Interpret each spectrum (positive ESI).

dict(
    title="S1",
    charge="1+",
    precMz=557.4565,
    data=[(557.4561,1.00,"C36H61O4+ (precursor)"),(81.0700,0.33,"C6H9+"),(95.0856,0.32,"C7H11+"),(67.0544,0.19,"C5H7+"),(109.1013,0.19,"C8H13+"),(69.0701,0.18,"C5H9+"),(119.0856,0.17,"C9H11+"),(93.0700,0.17,"C7H9+"),(107.0856,0.16,"C8H11+"),(121.1013,0.15),(539.4468,0.14),(521.4366,0.14),(443.3886,0.13),(83.0856,0.12,"C6H11+"),(133.1013,0.11,"C10H13+"),(105.0700,0.11,"C8H9+"),(145.1013,0.11,"C11H13+"),(123.1169,0.11,"C9H15+"),(161.1326,0.11,"C12H17+"),(97.1012,0.10,"C7H13+"),(175.1483,0.10,"C13H19+"),(131.0856,0.10,"C10H11+")]
)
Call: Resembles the [M+H]+ spectrum of DG 36:6 (m/z 613.4827); the precursor differs by -C3H4O. That gives C36H60O4 ([M+H]+). Treat the relationship as a lead only. It comes off at 9.6 min.

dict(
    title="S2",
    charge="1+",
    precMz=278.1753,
    data=[(278.1752,1.00,"C16H24NO3+ (precursor)"),(140.0343,0.18,"C6H6NO3+"),(81.0700,0.17,"C6H9+"),(95.0856,0.17,"C7H11+"),(67.0544,0.12,"C5H7+"),(109.1013,0.10,"C8H13+"),(93.0700,0.07,"C7H9+"),(154.0500,0.06,"C7H8NO3+"),(123.1169,0.05,"C9H15+"),(135.1169,0.05,"C10H15+"),(121.1013,0.05),(107.0856,0.04,"C8H11+"),(97.1013,0.04,"C7H13+"),(208.0970,0.04,"C11H14NO3+ (loss of C5H10)"),(69.0700,0.04,"C5H9+"),(149.1326,0.03,"C11H17+"),(182.0814,0.03,"C9H12NO3+ (loss of C7H12)"),(79.0542,0.03,"C6H7+"),(147.1169,0.02,"C11H15+"),(137.1326,0.02,"C10H17+"),(133.1013,0.02,"C10H13+"),(83.0856,0.02,"C6H11+")]
)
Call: C16H24NO3+; most likely C16H23NO3 as [M+H]+. No structure assigned. (p = 0.97). It comes off at 9.6 min.
Ranked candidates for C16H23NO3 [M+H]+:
  Cordypyridone B, C=CC1(C)CC(C)CC(C)C1c1c(O)ccn(O)c1=O: 0.18
  CC1CC(C)C2c3c(ccn(O)c3=O)OC(C)C2(C)C1: 0.08
  Asperpyridone A, COn1ccc2c(c1=O)C1C(C)CC(C)CC1C(C)O2: 0.04
  Hypocrellutin A, CC1CC(C)C2c3c(ccn(O)c3=O)OC(C)(C1)C2C: 0.04
  Methyl pyridoxatin, C=CC1CC(C)CC(C)C1c1c(O)ccn(OC)c1=O: 0.03
  none of these: 0.63

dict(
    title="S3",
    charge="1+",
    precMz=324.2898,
    data=[(62.0603,1.00,"C2H8NO+"),(324.2899,0.18,"C20H38NO2+ (precursor)"),(81.0700,0.11,"C6H9+"),(95.0856,0.10,"C7H11+"),(67.0544,0.06,"C5H7+"),(109.1013,0.05,"C8H13+"),(69.0700,0.05,"C5H9+")]
)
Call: Composition C20H38NO2+; not identified further. Class: Organonitrogen compounds. (p = 1.00). It comes off at 9.6 min.

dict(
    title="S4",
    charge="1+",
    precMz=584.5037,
    data=[(306.2792,1.00,"C20H36NO+"),(62.0603,0.46,"C2H8NO+"),(584.5038,0.39,"C38H66NO3+ (precursor)"),(304.2636,0.24,"C20H34NO+"),(324.2897,0.18,"C20H38NO2+"),(307.2844,0.10),(81.0700,0.08,"C6H9+"),(322.2741,0.08,"C20H36NO2+"),(95.0856,0.08,"C7H11+"),(261.2216,0.05,"C18H29O+"),(121.1013,0.04),(67.0544,0.04,"C5H7+")]
)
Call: C38H66NO3+; most likely C38H65NO3 as [M+H]+. No structure assigned. (p = 0.71). It comes off at 9.7 min.
Ranked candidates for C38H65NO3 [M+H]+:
  CCC=CCC=CCC=CCCCCCCCC(=O)OCCNC(=O)CCCCCCCC=CCC=CCCCCC (in silico): 0.10
  CCC=CCC=CCC=CCCCCCCCC(=O)N(CCO)C(=O)CCCCCCCC=CCC=CCCCCC (in silico): 0.05
  none of these: 0.85

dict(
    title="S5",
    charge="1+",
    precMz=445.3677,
    data=[(139.0755,1.00,"C8H11O2+"),(69.0700,0.58,"C5H9+"),(83.0856,0.56,"C6H11+"),(97.1013,0.46,"C7H13+"),(57.0702,0.45,"C4H9+"),(81.0700,0.45,"C6H9+"),(95.0856,0.43,"C7H11+"),(445.3694,0.36,"C29H49O3+ (precursor)"),(71.0856,0.34,"C5H11+"),(111.1169,0.28,"C8H15+"),(165.0911,0.27,"C10H13O2+"),(109.1013,0.27,"C8H13+"),(307.2994,0.23,"C21H39O+"),(107.0856,0.22,"C8H11+"),(165.0547,0.22,"C9H9O3+"),(93.0700,0.22,"C7H9+"),(85.1012,0.21,"C6H13+"),(149.1326,0.20,"C11H17+"),(163.1482,0.20,"C12H19+"),(193.0862,0.19,"C11H13O3+"),(121.1012,0.18),(135.1170,0.16,"C10H15+")]
)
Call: Composition C29H49O3+; not identified further. (p = 0.98). It comes off at 9.7 min.
Ranked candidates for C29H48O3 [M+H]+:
  Cc1c(C)c2c(c(C=O)c1O)CCC(C)(CCCC(C)CCCC(C)CCCC(C)C)O2: 0.08
  CC(=CCC1=C(C)C(=O)C2(C)OC2(C)C1=O)CCCC(C)CCCC(C)CCCC(C)C: 0.04
  none of these: 0.88

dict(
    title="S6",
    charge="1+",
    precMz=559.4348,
    data=[(95.0856,1.00,"C7H11+"),(81.0700,0.99,"C6H9+"),(109.1012,0.68,"C8H13+"),(123.0441,0.67,"C7H7O2+"),(121.1012,0.47),(559.4334,0.44,"C35H59O5+ (precursor)"),(107.0856,0.42,"C8H11+"),(349.2372,0.42,"C21H33O4+"),(67.0544,0.41,"C5H7+"),(135.1169,0.41,"C10H15+"),(191.1795,0.37,"C14H23+"),(331.2267,0.30,"C21H31O3+"),(313.2163,0.28,"C21H29O2+"),(419.3884,0.27,"C28H51O2+"),(93.0699,0.26,"C7H9+"),(123.1169,0.24,"C9H15+"),(69.0700,0.23,"C5H9+"),(119.0856,0.22,"C9H11+"),(295.2057,0.20,"C21H27O+"),(541.4219,0.19),(221.1167,0.18,"C13H17O3+"),(133.1013,0.18,"C10H13+")]
)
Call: Composition C35H59O5+; not identified further. (p = 0.99). It comes off at 9.7 min.

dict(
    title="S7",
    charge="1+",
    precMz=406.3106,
    data=[(406.3105,1.00,"C28H40NO+ (precursor)"),(69.0700,0.17,"C5H9+"),(362.2843,0.06,"C26H36N+ (loss of C2H4O)"),(280.1698,0.05,"C19H22NO+"),(83.0856,0.04,"C6H11+"),(388.2997,0.04,"C28H38N+ (loss of H2O)"),(57.0702,0.03,"C4H9+"),(81.0700,0.02,"C6H9+"),(282.1849,0.02,"C19H24NO+"),(154.0500,0.02),(188.1071,0.02,"C12H14NO+"),(281.1758,0.02),(266.1541,0.02,"C18H20NO+"),(55.0546,0.02,"C4H7+"),(236.1429,0.02,"C17H18N+"),(254.1536,0.02,"C17H20NO+"),(264.1747,0.01,"C19H22N+"),(95.0856,0.01,"C7H11+"),(378.2771,0.01),(248.1431,0.01,"C18H18N+"),(210.1122,0.01),(262.1590,0.01,"C19H20N+")]
)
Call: Ion C28H40NO+; neutral C28H39NO, RDBE 10; structure open. It comes off at 9.7 min.

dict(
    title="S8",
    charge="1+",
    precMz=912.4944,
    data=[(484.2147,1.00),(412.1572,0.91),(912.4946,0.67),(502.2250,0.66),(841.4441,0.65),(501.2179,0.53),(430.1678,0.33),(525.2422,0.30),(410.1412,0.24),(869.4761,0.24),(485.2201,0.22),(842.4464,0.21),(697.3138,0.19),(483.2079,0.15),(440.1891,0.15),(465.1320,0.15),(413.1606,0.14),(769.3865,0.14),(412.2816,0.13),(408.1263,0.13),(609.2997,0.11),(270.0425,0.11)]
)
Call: Unknown. It comes off at 9.8 min.

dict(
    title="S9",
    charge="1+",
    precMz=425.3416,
    data=[(69.0700,1.00,"C5H9+"),(85.0648,0.96,"C5H9O+"),(425.3415,0.85,"C29H45O2+ (precursor)"),(113.0597,0.50,"C6H9O2+"),(301.2162,0.42,"C20H29O2+"),(173.0962,0.28,"C12H13O+"),(83.0856,0.26,"C6H11+"),(57.0702,0.18,"C4H9+"),(55.0546,0.14,"C4H7+"),(187.1118,0.11,"C13H15O+"),(161.0961,0.10,"C11H13O+"),(269.1901,0.09,"C19H25O+"),(407.3311,0.09,"C29H43O+ (loss of H2O)"),(81.0700,0.09,"C6H9+"),(107.0856,0.09,"C8H11+"),(97.0649,0.08,"C6H9O+"),(393.3152,0.08,"C28H41O+ (loss of CH4O)"),(125.1326,0.08,"C9H17+"),(95.0855,0.08,"C7H11+"),(205.1224,0.07,"C13H17O2+"),(135.0805,0.07,"C9H11O+"),(302.2196,0.06)]
)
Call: C29H45O2+; most likely C29H44O2 as [M+H]+. No structure assigned. Class: Steroids and steroid derivatives. (p = 0.81). It comes off at 9.8 min.

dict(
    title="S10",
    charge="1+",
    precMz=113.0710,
    data=[(83.0604,1.00,"C4H7N2+ (loss of CH2O)"),(69.0337,0.11,"C4H5O+ (loss of CH4N2)"),(54.0342,0.11,"C3H4N+ (loss of C2H5NO)"),(113.0710,0.08,"C5H9N2O+ (precursor)"),(95.0604,0.04,"C5H7N2+ (loss of H2O)"),(96.0808,0.04),(70.0653,0.04,"C4H8N+ (loss of HNCO)")]
)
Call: Composition C5H9N2O+; not identified further. (p = 1.00). It comes off at 9.8 min.

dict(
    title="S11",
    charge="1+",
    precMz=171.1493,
    data=[(171.1493,1.00,"C9H19N2O+ (precursor)"),(89.0710,0.59,"C3H9N2O+ (loss of C6H10)"),(72.0445,0.31,"C3H6NO+ (loss of C6H13N)"),(83.0856,0.09,"C6H11+ (loss of C3H8N2O)"),(130.0500,0.05),(100.1122,0.04,"C6H14N+ (loss of C3H5NO)"),(84.0445,0.03,"C4H6NO+ (loss of C5H13N)"),(55.0546,0.03,"C4H7+")]
)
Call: C9H19N2O+; most likely C9H18N2O as [M+H]+. No structure assigned. (p = 0.92). It comes off at 9.9 min.
Ranked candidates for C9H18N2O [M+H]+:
  3-Cyclohexyl-1,1-dimethylurea, CN(C)C(=O)NC1CCCCC1: 0.14
  none of these: 0.86

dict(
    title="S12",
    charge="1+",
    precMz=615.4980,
    data=[(615.4980,1.00,"C39H67O5+ (precursor)"),(81.0700,0.21,"C6H9+"),(95.0856,0.20,"C7H11+"),(67.0544,0.14,"C5H7+"),(109.1013,0.12,"C8H13+"),(93.0700,0.12,"C7H9+"),(69.0700,0.11,"C5H9+"),(107.0856,0.11,"C8H11+"),(121.1013,0.11),(119.0857,0.10,"C9H11+"),(83.0856,0.10,"C6H11+"),(597.4883,0.10,"C39H65O4+ (loss of H2O)"),(133.1013,0.09,"C10H13+"),(135.1169,0.09,"C10H15+"),(145.1013,0.09,"C11H13+"),(105.0700,0.08,"C8H9+"),(161.1326,0.08,"C12H17+"),(149.1325,0.07,"C11H17+"),(97.1013,0.07,"C7H13+"),(131.0857,0.07,"C10H11+"),(175.1483,0.07,"C13H19+"),(523.4519,0.07,"C36H59O2+ (loss of C3H8O3)")]
)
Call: Composition C39H67O5+; not identified further. Class: Glycerolipids. (p = 0.99). It comes off at 9.9 min.

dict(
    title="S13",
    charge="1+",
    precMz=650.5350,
    data=[(337.2737,1.00,"C21H37O3+"),(81.0700,0.79,"C6H9+"),(95.0856,0.70,"C7H11+"),(335.2581,0.67,"C21H35O3+"),(67.0544,0.56,"C5H7+"),(615.4977,0.53,"C39H67O5+ (loss of H2O + NH3)"),(261.2216,0.46,"C18H29O+"),(93.0700,0.42,"C7H9+"),(121.1013,0.39),(109.1013,0.36,"C8H13+"),(597.4880,0.33,"C39H65O4+ (loss of 2 H2O + NH3)"),(107.0856,0.33,"C8H11+"),(135.1170,0.29,"C10H15+"),(511.4118,0.28),(69.0700,0.27,"C5H9+"),(306.2792,0.27,"C20H36NO+"),(243.2108,0.25,"C18H27+"),(83.0856,0.25,"C6H11+"),(149.1327,0.24,"C11H17+"),(133.1012,0.23,"C10H13+"),(163.1483,0.21,"C12H19+"),(119.0856,0.20,"C9H11+")]
)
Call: Composition C39H72NO6+; not identified further. Class: Glycerolipids. (p = 0.97). It comes off at 9.9 min.

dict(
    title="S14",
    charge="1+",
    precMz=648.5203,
    data=[(613.4822,1.00,"C39H65O5+ (loss of H2O + NH3)"),(337.2737,0.84,"C21H37O3+"),(81.0700,0.79,"C6H9+"),(95.0856,0.77,"C7H11+"),(179.1432,0.62,"C12H19O+"),(306.2793,0.60,"C20H36NO+"),(67.0544,0.59,"C5H7+"),(277.2165,0.58,"C18H29O2+"),(93.0700,0.47,"C7H9+"),(308.2946,0.46,"C20H38NO+"),(109.1013,0.45,"C8H13+"),(121.1013,0.40),(135.1169,0.38,"C10H15+"),(107.0856,0.35,"C8H11+"),(69.0700,0.34,"C5H9+"),(351.2532,0.33,"C21H35O4+"),(83.0856,0.30,"C6H11+"),(99.0805,0.28,"C6H11O+"),(335.2580,0.27,"C21H35O3+"),(119.0856,0.25,"C9H11+"),(614.4855,0.25),(133.1013,0.25,"C10H13+")]
)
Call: Composition C39H70NO6+; not identified further. (p = 0.95). It comes off at 9.9 min.

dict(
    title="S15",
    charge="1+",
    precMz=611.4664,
    data=[(109.1012,1.00,"C8H13+"),(329.2111,0.58,"C21H29O3+"),(147.1169,0.22,"C11H15+"),(123.0441,0.21,"C7H7O2+"),(311.2006,0.21,"C21H27O2+"),(189.1639,0.20,"C14H21+"),(141.0547,0.17,"C7H9O3+"),(119.0856,0.17,"C9H11+"),(145.1012,0.15,"C11H13+"),(107.0856,0.14,"C8H11+"),(81.0699,0.14,"C6H9+"),(187.1483,0.14,"C14H19+"),(133.1013,0.13,"C10H13+"),(95.0492,0.13,"C6H7O+"),(247.1327,0.13,"C15H19O3+"),(95.0856,0.13,"C7H11+"),(105.0699,0.11,"C8H9+"),(67.0544,0.11,"C5H7+"),(293.1901,0.10,"C21H25O+"),(273.1486,0.10,"C17H21O3+"),(221.1171,0.09,"C13H17O3+"),(121.1012,0.07)]
)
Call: Tentative composition C39H63O5+. Another ion of the same compound would help confirm this. (p = 0.69). It comes off at 10.0 min.

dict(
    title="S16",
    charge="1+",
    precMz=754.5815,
    data=[(276.2687,1.00,"C19H34N+"),(280.2636,0.48,"C18H34NO+"),(538.4987,0.29),(556.5086,0.26,"C37H66NO2+"),(259.2422,0.17,"C19H31+"),(81.0700,0.16,"C6H9+"),(95.0856,0.15,"C7H11+"),(69.0700,0.14,"C5H9+"),(510.5037,0.13,"C36H64N+"),(574.5193,0.12,"C37H68NO3+"),(376.3211,0.11,"C24H42NO2+"),(83.0856,0.11,"C6H11+"),(294.2792,0.10,"C19H36NO+"),(133.1013,0.10,"C10H13+"),(277.2748,0.09),(97.1013,0.09,"C7H13+"),(105.0700,0.09,"C8H9+"),(109.1013,0.09,"C8H13+"),(147.1169,0.08,"C11H15+"),(526.4987,0.08,"C36H64NO+"),(394.3314,0.08,"C24H44NO3+"),(539.5022,0.07)]
)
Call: C43H80NO9+; most likely C43H79NO9 as [M+H]+. No structure assigned. (p = 0.91). It comes off at 10.0 min.

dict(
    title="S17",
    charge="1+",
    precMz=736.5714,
    data=[(276.2686,1.00,"C19H34N+"),(280.2635,0.38,"C18H34NO+"),(538.4987,0.29,"C37H64NO+"),(556.5085,0.22,"C37H66NO2+"),(81.0699,0.16,"C6H9+"),(95.0855,0.16,"C7H11+"),(259.2422,0.16,"C19H31+"),(69.0700,0.15,"C5H9+"),(83.0855,0.12,"C6H11+"),(510.5034,0.11,"C36H64N+"),(277.2735,0.11),(133.1013,0.11,"C10H13+"),(97.1012,0.10,"C7H13+"),(109.1012,0.10,"C8H13+"),(105.0699,0.09,"C8H9+"),(376.3209,0.09,"C24H42NO2+"),(294.2791,0.09,"C19H36NO+"),(67.0544,0.09,"C5H7+"),(147.1169,0.08,"C11H15+"),(539.5021,0.08),(394.3316,0.08,"C24H44NO3+"),(119.0856,0.08,"C9H11+")]
)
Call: C43H78NO8+; most likely C43H77NO8 as [M+H]+. No structure assigned. (p = 0.94). It comes off at 10.0 min.

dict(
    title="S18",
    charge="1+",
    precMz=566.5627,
    data=[(566.5618,1.00,"C35H72N3O2+ (precursor)"),(184.1698,0.77,"C11H22NO+"),(170.1541,0.18,"C10H20NO+"),(275.2007,0.06,"C18H27O2+"),(366.3731,0.06,"C24H48NO+"),(293.2118,0.05),(185.1733,0.04)]
)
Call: C35H72N3O2+; most likely C35H71N3O2 as [M+H]+. No structure assigned. Class: Fatty Acyls. (p = 0.86). It comes off at 10.0 min.
Ranked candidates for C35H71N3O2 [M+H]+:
  CCCCCCCCCCCCCCCCCCCC(=O)NCCCCNCCCNC(=O)CCCCCCC (in silico): 0.14
  none of these: 0.86

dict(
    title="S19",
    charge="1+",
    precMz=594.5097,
    data=[(277.2164,1.00,"C18H29O2+"),(95.0856,0.64,"C7H11+"),(81.0700,0.63,"C6H9+"),(109.1013,0.44,"C8H13+"),(67.0544,0.44,"C5H7+"),(135.1170,0.35,"C10H15+"),(279.2322,0.33,"C18H31O2+"),(295.2273,0.30,"C18H31O3+"),(107.0856,0.28,"C8H11+"),(121.1013,0.27),(83.0856,0.25,"C6H11+"),(149.1326,0.20,"C11H17+"),(97.1013,0.20,"C7H13+"),(161.1324,0.19,"C12H17+"),(259.2061,0.19,"C18H27O+"),(99.0805,0.19,"C6H11O+"),(69.0700,0.19,"C5H9+"),(123.1168,0.19,"C9H15+"),(71.0857,0.19,"C5H11+"),(93.0700,0.18,"C7H9+"),(133.1013,0.17,"C10H13+"),(151.1118,0.17,"C10H15O+")]
)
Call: C36H68NO5+; most likely C36H64O5 as [M+NH4]+. No structure assigned. (p = 0.86). It comes off at 10.0 min.

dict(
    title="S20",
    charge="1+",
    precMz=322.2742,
    data=[(62.0603,1.00,"C2H8NO+"),(322.2745,0.24,"C20H36NO2+ (precursor)"),(95.0856,0.12,"C7H11+"),(81.0700,0.11,"C6H9+"),(261.2214,0.07,"C18H29O+ (loss of C2H7NO)"),(67.0544,0.07,"C5H7+"),(121.1012,0.07),(93.0700,0.06,"C7H9+"),(107.0856,0.06,"C8H11+"),(243.2109,0.06,"C18H27+ (loss of C2H9NO2)"),(109.1012,0.05,"C8H13+"),(135.1169,0.05,"C10H15+")]
)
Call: Composition C20H36NO2+; not identified further. Class: Organonitrogen compounds. (p = 1.00). It comes off at 10.1 min.

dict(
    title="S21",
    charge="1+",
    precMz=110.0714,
    data=[(110.0714,1.00,"C5H8N3+ (precursor)"),(69.0449,0.14,"C3H5N2+ (loss of C2H3N)"),(68.0496,0.09,"C4H6N+ (loss of CH2N2)"),(70.0652,0.08,"C4H8N+ (loss of CN2)"),(83.0604,0.04,"C4H7N2+ (loss of HCN)"),(93.0448,0.02,"C5H5N2+ (loss of NH3)"),(94.0653,0.02),(82.0652,0.01),(81.0449,0.01,"C4H5N2+ (loss of CH3N)"),(67.0545,0.01),(56.0498,0.01,"C3H6N+ (loss of C2H2N2)"),(88.0043,0.01),(84.0807,0.01)]
)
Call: Composition C5H8N3+; not identified further. (p = 1.00). It comes off at 10.1 min.

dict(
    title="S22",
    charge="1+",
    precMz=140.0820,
    data=[(98.0714,1.00,"C4H8N3+ (loss of C2H2O)"),(140.0820,0.92,"C6H10N3O+ (precursor)"),(122.0714,0.59,"C6H8N3+ (loss of H2O)"),(99.0555,0.28,"C4H7N2O+ (loss of C2H3N)"),(58.0291,0.19,"C2H4NO+ (loss of C4H6N2)"),(123.0317,0.07),(116.9720,0.06),(99.0743,0.04)]
)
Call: Composition C6H10N3O+; not identified further. (p = 0.99). It comes off at 10.2 min.

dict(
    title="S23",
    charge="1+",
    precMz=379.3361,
    data=[(69.0701,1.00,"C5H9+"),(83.0856,0.29,"C6H11+"),(379.3357,0.22,"C28H43+ (precursor)"),(57.0702,0.20,"C4H9+"),(145.1013,0.18,"C11H13+"),(159.1171,0.17,"C12H15+"),(125.1327,0.15,"C9H17+"),(81.0700,0.11,"C6H9+"),(95.0856,0.11,"C7H11+"),(253.1953,0.09,"C19H25+"),(107.0856,0.08,"C8H11+"),(109.1014,0.08,"C8H13+"),(147.1169,0.07,"C11H15+"),(121.1013,0.07),(133.1013,0.07,"C10H13+"),(199.1485,0.07,"C15H19+"),(123.1169,0.06,"C9H15+"),(157.1014,0.06,"C12H13+"),(173.1326,0.05,"C13H17+"),(67.0544,0.05,"C5H7+"),(131.0857,0.05,"C10H11+"),(161.1328,0.05,"C12H17+")]
)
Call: Composition C28H43+; not identified further. Class: Steroids and steroid derivatives. (p = 1.00). It comes off at 10.2 min.
Ranked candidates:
  Ergosterol, CC(C)C(C)C=CC(C)C1CCC2C3=CC=C4CC(O)CCC4(C)C3CCC21C as [M+H-H2O]+: 0.26
  CC(C)C(C)C=CC(C)C1CCC2C3C(O)C=C4CC(O)CCC4(C)C3CCC12C as [M+H-2H2O]+: 0.08
  CC1=C(C=CC2=CCCC3(C)C2CCC3C(C)C=CC(C)C(C)C)CC(O)CC1 as [M+H-H2O]+: 0.04
  ergosta-7,22-diene-3beta,6beta-diol, CC(C)C(C)C=CC(C)C1CCC2C3=CC(O)C4CC(O)CCC4(C)C3CCC21C as [M+H-2H2O]+: 0.03
  none of these: 0.59

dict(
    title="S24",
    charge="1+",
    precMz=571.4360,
    data=[(109.1013,1.00,"C8H13+"),(343.2269,0.64,"C22H31O3+"),(123.0442,0.25,"C7H7O2+"),(95.0493,0.22,"C6H7O+"),(187.1483,0.19,"C14H19+"),(155.0704,0.18,"C8H11O3+"),(147.1170,0.18,"C11H15+"),(189.1640,0.18,"C14H21+"),(145.1014,0.16,"C11H13+"),(293.1902,0.15,"C21H25O+"),(311.2007,0.14,"C21H27O2+"),(261.1486,0.14,"C16H21O3+"),(325.2167,0.13,"C22H29O2+"),(133.1014,0.12,"C10H13+"),(119.0856,0.12,"C9H11+"),(67.0544,0.12,"C5H7+"),(107.0857,0.12,"C8H11+"),(159.1170,0.11,"C12H15+"),(287.1647,0.11,"C18H23O3+"),(95.0857,0.10,"C7H11+"),(81.0700,0.10,"C6H9+"),(235.1325,0.09,"C14H19O3+")]
)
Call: Composition C36H59O5+; not identified further. (p = 0.95). It comes off at 10.2 min.

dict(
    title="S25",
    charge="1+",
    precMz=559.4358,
    data=[(123.0442,1.00,"C7H7O2+"),(95.0856,0.81,"C7H11+"),(81.0700,0.76,"C6H9+"),(109.1013,0.64,"C8H13+"),(559.4355,0.57,"C35H59O5+ (precursor)"),(349.2374,0.54,"C21H33O4+"),(121.1013,0.52),(107.0856,0.51,"C8H11+"),(135.1170,0.47,"C10H15+"),(191.1797,0.46,"C14H23+"),(331.2270,0.42,"C21H31O3+"),(313.2164,0.38,"C21H29O2+"),(221.1170,0.28,"C13H17O3+"),(419.3887,0.27,"C28H51O2+"),(295.2058,0.26,"C21H27O+"),(93.0700,0.25,"C7H9+"),(203.1068,0.24,"C13H15O2+"),(541.4255,0.24,"C35H57O4+ (loss of H2O)"),(119.0857,0.24,"C9H11+"),(185.0964,0.21,"C13H13O+"),(95.0493,0.20,"C6H7O+"),(133.1013,0.18,"C10H13+")]
)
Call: Composition C35H59O5+; not identified further. (p = 0.99). It comes off at 10.2 min.

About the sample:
Source: Alternaria
Acquired on: Q Exactive
Extract: ethyl acetate
Time: 3 weeks
Material: fungal culture extract
Method: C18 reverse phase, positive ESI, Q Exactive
Project: Chemical and Genetic Fungal Diversity
Keywords: LCMS, ALTERNARIA
Repository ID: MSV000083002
